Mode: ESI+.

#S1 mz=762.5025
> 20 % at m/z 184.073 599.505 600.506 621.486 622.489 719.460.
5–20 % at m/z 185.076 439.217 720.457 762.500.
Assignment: Ion formula C41H74NNaO8P+; adduct and structure open. Class: Glycerophospholipids. RT 616 s.
Fragment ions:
599.505 = C39H67O4+
719.460 = C39H69NaO8P+ (C2H5N lost)
720.457 = C38H68NNaO8P+ (C3H6 lost)
762.500 = C41H74NNaO8P+ precursor

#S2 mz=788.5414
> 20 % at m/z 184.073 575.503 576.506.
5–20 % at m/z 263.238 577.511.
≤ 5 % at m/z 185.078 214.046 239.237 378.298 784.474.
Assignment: [M+H]+ of PS 36:2, C42H78NO10P. RT 641 s.
Fragment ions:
184.073 = C5H15NO4P+
575.503 = C37H67O4+

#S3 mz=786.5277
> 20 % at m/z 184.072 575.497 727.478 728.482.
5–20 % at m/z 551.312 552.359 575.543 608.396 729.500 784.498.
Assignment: Ion formula C42H77NO10P+; adduct and structure open. Class: Glycerophospholipids. RT 686 s.
Fragment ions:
184.072 = C5H15NO4P+
727.478 = C39H70NO9P+•
728.482 = C39H71NO9P+ (C3H6O lost)

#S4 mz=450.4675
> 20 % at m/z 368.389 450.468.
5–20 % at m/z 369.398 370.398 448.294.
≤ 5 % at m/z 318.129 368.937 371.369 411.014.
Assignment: Ion formula C30H60NO+; adduct and structure open. RT 693 s.
Fragment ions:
368.389 = C24H50NO+ (C6H10 lost)
450.468 = C30H60NO+ precursor
Possible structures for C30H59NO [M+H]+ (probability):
0.10 CCCCCCCCCCCCCCCCCCCCCCCC(=O)NC1CCCCC1 (in silico)
0.90 not listed

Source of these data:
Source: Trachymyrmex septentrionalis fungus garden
Mass spectrometer: maXis
Material: fungus garden
Method: C18 reversed phase, ESI, maXis Q-TOF
Extract: dichloromethane/methanol
Study: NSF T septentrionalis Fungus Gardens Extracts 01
